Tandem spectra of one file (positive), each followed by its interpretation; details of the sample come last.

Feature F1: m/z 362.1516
362.152[2211] (precursor)|344.141[10000] (C20H23ClNO2+)|329.118[235]|320.141[436] (C18H23ClNO2+)|319.133[223]|316.110[498] (C18H19ClNO2+)|303.102[336]|196.052[4277] (C10H11ClNO+)|162.091[759] (C10H12NO+)
Assignment: Likely formula C20H24ClNO3 ([M+H]+, ion C20H25ClNO3+). Estimated probability 0.95. Retention time: 325 s.

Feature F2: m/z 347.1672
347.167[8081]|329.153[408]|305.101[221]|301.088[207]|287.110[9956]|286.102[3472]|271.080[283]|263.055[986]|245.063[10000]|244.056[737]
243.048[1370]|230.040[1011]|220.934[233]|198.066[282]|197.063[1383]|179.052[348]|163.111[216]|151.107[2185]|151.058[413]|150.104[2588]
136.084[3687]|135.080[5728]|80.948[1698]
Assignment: Unassigned. Retention time: 333 s.

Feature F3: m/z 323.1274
323.128[10000] (precursor)|308.104[176]|306.125[119]|295.132[1809] (C19H19O3+)|281.117[1885] (C18H17O3+)|280.109[324] (C18H16O3+•)|278.130[754] (C19H18O2+•)|267.137[275] (C18H19O2+)|266.094[133]|265.049[81] (C16H9O4+)
264.114[349] (C18H16O2+•)|263.106[109] (C18H15O2+)|253.122[651] (C17H17O2+)|253.086[182] (C16H13O3+)|252.079[64]|237.055[99] (C15H9O3+)|235.075[125] (C16H11O2+)|225.126[67]|225.091[295] (C15H13O2+)|224.084[98]
223.039[69]|221.060[77] (C15H9O2+)|197.096[54]|183.080[163] (C13H11O+)|182.073[119]
Assignment: Composition C20H19O4+; not identified further. Estimated probability 0.99. Retention time: 335 s.

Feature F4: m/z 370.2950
355.145[1033]|337.195[324]|335.187[322]|327.111[2768]|326.116[415]|294.143[325]|286.107[336]|227.128[10000] (C12H19O4+)|221.066[540]|220.056[1036]
220.019[4018]|219.067[428]|219.015[4878]|209.117[537]|165.091[5976] (C10H13O2+)|155.043[384]|153.046[332]|151.112[624] (C10H15O+)|147.080[346]|139.075[778] (C8H11O2+)
133.086[2159]|121.065[6921] (C8H9O+)|120.089[4127]|119.086[6746] (C9H11+)|109.065[3013] (C7H9O+)|93.070[752] (C7H9+)|89.060[2802]|85.101[2148] (C6H13+)
Assignment: Likely formula C21H36O4 ([M+NH4]+, ion C21H40NO4+). Estimated probability 0.96. Retention time: 339 s.
Possible structures for C21H36O4 [M+NH4]+ (probability): CCCCCCC(C)(C)c1ccc(OCCOCCOCCO)cc1: 13%; 2-[2-[2-(4-nonylphenoxy)ethoxy]ethoxy]ethanol, CCCCCCCCCc1ccc(OCCOCCOCCO)cc1: 6%; none of these: 81%

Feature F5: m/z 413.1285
413.129[10000] (precursor)|359.142[600]|357.145[597]|263.024[392]|262.021[431]|246.022[197]|245.016[329]|244.011[176]|229.995[183]|220.019[2651]
219.015[3220]|183.039[206]|181.042[231]|156.047[185]|155.044[243]|154.050[188]|153.046[223]|134.104[196]|133.101[197]|106.073[5151]
105.070[8794] (C8H9+)|91.054[207]|79.054[260]
Assignment: Level 4: C15H16F3N8O3+. Retention time: 339 s.

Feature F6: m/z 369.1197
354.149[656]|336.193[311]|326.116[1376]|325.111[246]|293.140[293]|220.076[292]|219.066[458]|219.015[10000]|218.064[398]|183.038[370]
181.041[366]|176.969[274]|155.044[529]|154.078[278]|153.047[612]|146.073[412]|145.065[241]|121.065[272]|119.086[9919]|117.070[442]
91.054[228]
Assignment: Unknown. Retention time: 340 s.

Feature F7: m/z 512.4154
466.231[324]|424.187[223]|327.201[4978] (C14H31O8+)|283.175[591] (C12H27O7+)|239.149[431] (C10H23O6+)|221.139[250]|177.112[1770] (C8H17O4+)|133.086[8008] (C6H13O3+)|89.060[10000] (C4H9O2+)|87.044[226]
Assignment: Likely formula C26H54O8 ([M+NH4]+, ion C26H58NO8+). Class: Organooxygen compounds. Estimated probability 0.96. Retention time: 341 s.
Possible structures for C26H54O8 [M+NH4]+ (probability): Dodecylheptaglycol, CCCCCCCCCCCCOCCOCCOCCOCCOCCOCCOCCO: 30%; CCCCCCCCCCC(C)OCCOCCOCCOCCOCCOCCOCCO (in silico): 5%; none of these: 65%

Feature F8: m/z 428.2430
271.154[504] (C14H23O5+)|249.112[6333] (C14H17O4+)|151.075[1774] (C9H11O2+)|133.065[10000] (C9H9O+)|121.065[373]|107.085[398]|99.044[897] (C5H7O2+)|89.060[568]
Assignment: Tentative composition C25H34NO5+. Estimated probability 0.52. Retention time: 346 s.

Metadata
Organism or sample type: Homo sapiens
Instrument: Q Exactive
Material: tooth powder
Method: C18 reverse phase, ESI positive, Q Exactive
Clinical group: no disease reported
Extract: methanol-water (1:1)
Project: phase2 1000 teeth
Keywords: Teeth, Stains
Accession: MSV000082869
